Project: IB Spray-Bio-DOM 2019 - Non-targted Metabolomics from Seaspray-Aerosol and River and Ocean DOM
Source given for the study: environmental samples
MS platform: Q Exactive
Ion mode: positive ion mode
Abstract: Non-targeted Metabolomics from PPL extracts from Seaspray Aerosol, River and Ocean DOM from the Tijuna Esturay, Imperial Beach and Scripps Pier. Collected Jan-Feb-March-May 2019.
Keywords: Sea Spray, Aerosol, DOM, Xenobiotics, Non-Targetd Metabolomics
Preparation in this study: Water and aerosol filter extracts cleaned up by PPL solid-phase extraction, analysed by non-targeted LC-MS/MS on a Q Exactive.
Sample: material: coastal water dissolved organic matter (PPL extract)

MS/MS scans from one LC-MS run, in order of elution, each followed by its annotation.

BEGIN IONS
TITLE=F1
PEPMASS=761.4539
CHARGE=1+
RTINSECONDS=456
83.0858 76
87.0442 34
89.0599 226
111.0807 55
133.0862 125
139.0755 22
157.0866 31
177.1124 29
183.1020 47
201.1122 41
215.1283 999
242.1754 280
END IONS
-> Composition C35H69O17+; not identified further. Another ion of the same compound would help confirm this.

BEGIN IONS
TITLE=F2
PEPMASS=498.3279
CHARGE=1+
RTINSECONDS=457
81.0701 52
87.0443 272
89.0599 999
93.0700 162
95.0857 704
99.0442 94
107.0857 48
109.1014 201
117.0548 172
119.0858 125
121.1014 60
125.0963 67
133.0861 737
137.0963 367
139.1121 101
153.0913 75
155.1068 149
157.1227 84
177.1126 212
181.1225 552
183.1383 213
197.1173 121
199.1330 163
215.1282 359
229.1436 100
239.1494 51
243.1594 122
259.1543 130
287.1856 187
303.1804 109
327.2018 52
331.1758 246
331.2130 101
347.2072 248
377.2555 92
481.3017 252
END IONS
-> Assigned ions: 95.0857 C7H11+, 89.0599 C4H9O2+. C23H48NO10+; most likely C23H44O10 as [M+NH4]+. No structure assigned.

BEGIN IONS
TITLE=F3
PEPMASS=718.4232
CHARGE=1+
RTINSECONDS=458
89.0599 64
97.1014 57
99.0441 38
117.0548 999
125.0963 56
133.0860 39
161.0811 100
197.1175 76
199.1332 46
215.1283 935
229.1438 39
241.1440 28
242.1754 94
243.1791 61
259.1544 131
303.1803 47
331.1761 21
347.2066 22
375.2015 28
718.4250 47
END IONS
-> Fragments: 215.1283 C11H19O4+, 117.0548 C5H9O3+. C32H64NO16+; most likely C32H60O16 as [M+NH4]+. No structure assigned. Likely class: Carboxylic acids and derivatives.
Possible structures for C32H60O16 [M+NH4]+ (probability): COC(=O)COCCOCCOCCOCCOCCOCCOCCOCCOCCOCCOC(=O)CCCCCCCC(=O)O (in silico) 10%; something else 90%

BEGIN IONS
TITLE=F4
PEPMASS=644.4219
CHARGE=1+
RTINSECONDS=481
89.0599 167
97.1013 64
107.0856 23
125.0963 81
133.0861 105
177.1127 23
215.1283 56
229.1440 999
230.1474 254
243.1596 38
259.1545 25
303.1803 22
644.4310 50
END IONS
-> C30H62NO13+; most likely C30H58O13 as [M+NH4]+. No structure assigned.

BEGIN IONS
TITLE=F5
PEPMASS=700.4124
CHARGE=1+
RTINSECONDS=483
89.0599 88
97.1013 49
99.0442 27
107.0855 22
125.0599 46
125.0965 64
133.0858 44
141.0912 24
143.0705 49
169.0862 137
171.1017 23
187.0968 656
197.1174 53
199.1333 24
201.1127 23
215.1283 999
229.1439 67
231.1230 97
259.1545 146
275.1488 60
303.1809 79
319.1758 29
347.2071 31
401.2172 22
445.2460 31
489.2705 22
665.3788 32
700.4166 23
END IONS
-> C32H62NO15+; most likely C32H58O15 as [M+NH4]+. No structure assigned.

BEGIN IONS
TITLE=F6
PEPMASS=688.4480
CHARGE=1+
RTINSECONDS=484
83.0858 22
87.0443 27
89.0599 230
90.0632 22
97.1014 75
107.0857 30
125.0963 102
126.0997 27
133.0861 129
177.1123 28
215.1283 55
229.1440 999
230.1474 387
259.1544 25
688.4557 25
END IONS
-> C32H66NO14+; most likely C32H62O14 as [M+NH4]+. No structure assigned.

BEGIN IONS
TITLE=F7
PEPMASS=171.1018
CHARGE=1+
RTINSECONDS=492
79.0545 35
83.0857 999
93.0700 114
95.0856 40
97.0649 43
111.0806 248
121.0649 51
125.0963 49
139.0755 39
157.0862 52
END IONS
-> Main product ions: 125.0963 C8H13O+, 121.0649 C8H9O+, 111.0806 C7H11O+, 97.0649 C6H9O+, 93.0700 C7H9+, 83.0857 C6H11+. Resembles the [M+H-H2O]+ spectrum of Vanylglycol (COc1cc(C(O)CO)ccc1O, m/z 167.0703); the precursor differs by +H4. Ion formula C9H15O3+. The link is tentative.

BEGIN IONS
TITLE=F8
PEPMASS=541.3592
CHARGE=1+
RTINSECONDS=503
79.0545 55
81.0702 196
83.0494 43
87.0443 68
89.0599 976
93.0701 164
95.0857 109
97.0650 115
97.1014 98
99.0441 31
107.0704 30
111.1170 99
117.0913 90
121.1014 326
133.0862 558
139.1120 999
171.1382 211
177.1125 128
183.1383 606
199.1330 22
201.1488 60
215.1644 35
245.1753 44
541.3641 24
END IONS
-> Peaks explained: 139.1120 C9H15O+, 89.0599 C4H9O2+. Composition C26H53O11+; not identified further.

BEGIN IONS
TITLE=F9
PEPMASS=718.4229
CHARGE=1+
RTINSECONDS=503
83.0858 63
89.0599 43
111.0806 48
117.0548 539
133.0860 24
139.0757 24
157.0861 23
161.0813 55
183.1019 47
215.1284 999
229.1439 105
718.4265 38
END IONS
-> C32H64NO16+; most likely C32H60O16 as [M+NH4]+. No structure assigned. Likely class: Carboxylic acids and derivatives.
Possible structures for C32H60O16 [M+NH4]+ (probability): COC(=O)COCCOCCOCCOCCOCCOCCOCCOCCOCCOCCOC(=O)CCCCCCCC(=O)O (in silico) 10%; something else 90%

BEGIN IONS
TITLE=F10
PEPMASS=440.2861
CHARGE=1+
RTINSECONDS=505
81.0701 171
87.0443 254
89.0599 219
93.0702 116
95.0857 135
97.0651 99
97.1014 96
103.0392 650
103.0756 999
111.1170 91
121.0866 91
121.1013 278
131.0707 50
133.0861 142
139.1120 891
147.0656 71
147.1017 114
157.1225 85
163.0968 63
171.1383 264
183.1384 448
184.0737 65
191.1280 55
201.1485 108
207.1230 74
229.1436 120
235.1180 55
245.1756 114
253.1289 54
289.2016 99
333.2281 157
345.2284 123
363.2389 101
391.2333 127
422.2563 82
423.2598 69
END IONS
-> C20H42NO9+; most likely C20H38O9 as [M+NH4]+. No structure assigned.

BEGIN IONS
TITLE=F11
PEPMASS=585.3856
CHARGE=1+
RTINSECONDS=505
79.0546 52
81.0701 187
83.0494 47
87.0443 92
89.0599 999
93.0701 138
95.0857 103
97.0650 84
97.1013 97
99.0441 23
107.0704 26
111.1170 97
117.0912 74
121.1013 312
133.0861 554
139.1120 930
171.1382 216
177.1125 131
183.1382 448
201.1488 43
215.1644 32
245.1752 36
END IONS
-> Fragments: 139.1120 C9H15O+, 89.0599 C4H9O2+. Composition C28H57O12+; not identified further.

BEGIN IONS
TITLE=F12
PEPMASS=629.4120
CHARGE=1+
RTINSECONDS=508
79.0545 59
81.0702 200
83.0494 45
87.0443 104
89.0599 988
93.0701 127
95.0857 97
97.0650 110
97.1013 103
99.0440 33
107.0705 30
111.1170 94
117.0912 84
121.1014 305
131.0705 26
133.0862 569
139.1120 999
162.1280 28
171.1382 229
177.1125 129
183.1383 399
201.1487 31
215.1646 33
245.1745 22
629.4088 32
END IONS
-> Fragment formulas: 183.1383 C11H19O2+, 139.1120 C9H15O+, 121.1014 C9H13+, 89.0599 C4H9O2+. Composition C30H61O13+; not identified further.

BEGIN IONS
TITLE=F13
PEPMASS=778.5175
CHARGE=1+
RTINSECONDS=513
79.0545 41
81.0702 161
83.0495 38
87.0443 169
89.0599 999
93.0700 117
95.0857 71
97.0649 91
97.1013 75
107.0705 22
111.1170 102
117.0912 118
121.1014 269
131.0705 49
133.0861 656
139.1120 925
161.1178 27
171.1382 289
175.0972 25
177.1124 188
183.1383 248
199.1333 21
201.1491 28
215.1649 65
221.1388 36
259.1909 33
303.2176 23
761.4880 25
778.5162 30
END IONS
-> Assigned ions: 139.1120 C9H15O+, 89.0599 C4H9O2+. C36H76NO16+; most likely C36H72O16 as [M+NH4]+. No structure assigned.

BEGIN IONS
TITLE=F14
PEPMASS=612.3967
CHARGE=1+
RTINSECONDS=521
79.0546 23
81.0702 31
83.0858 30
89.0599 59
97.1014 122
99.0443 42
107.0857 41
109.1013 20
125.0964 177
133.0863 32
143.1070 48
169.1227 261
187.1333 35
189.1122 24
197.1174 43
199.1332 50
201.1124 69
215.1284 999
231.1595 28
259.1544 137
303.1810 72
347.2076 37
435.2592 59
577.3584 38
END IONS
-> Assigned ions: 215.1284 C11H19O4+, 169.1227 C10H17O2+, 125.0964 C8H13O+. C29H58NO12+; most likely C29H54O12 as [M+NH4]+. No structure assigned.

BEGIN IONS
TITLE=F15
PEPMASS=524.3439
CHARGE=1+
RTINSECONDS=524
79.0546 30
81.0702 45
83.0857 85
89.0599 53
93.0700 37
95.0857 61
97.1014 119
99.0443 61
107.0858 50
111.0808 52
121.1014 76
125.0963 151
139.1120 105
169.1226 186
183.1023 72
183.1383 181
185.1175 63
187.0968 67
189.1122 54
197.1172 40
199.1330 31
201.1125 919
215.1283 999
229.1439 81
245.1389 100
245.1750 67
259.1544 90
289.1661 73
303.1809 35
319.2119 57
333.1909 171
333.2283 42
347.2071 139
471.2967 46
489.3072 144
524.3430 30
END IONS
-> Assigned ions: 215.1283 C11H19O4+, 201.1125 C10H17O4+, 169.1226 C10H17O2+. C25H50NO10+; most likely C25H46O10 as [M+NH4]+. No structure assigned.

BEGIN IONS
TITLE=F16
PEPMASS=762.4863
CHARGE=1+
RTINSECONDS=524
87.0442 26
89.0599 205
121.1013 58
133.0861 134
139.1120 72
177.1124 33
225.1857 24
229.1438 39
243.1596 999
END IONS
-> C35H72NO16+; most likely C35H68O16 as [M+NH4]+. No structure assigned.
Possible structures for C35H68O16 [M+NH4]+ (probability): O=C(O)CCCCCCCCCC(=O)OCCOCCOCCOCCOCCOCCOCCOCCOCCOCCOCCOCCO (in silico) 19%; something else 81%

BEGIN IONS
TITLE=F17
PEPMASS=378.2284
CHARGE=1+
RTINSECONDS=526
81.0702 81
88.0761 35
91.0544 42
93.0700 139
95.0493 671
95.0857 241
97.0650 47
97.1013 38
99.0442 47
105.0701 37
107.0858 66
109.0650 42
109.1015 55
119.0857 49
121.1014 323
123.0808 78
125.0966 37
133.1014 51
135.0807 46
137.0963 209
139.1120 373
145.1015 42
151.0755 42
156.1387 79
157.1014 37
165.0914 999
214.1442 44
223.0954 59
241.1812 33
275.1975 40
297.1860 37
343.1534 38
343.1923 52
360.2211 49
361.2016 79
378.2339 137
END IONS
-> Fragment formulas: 165.0914 C10H13O2+, 139.1120 C9H15O+, 95.0493 C6H7O+. Composition C21H32NO5+; not identified further.

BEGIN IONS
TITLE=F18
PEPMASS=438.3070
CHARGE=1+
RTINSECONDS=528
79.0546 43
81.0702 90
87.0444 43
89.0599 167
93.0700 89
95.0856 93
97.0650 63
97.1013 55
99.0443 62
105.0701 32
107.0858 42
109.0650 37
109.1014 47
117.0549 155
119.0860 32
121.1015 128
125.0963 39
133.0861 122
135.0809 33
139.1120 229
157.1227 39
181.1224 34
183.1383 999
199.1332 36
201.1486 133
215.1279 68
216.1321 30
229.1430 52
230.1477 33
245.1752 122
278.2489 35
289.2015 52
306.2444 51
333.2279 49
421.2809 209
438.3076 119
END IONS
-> C21H44NO8+; most likely C21H40O8 as [M+NH4]+. No structure assigned.
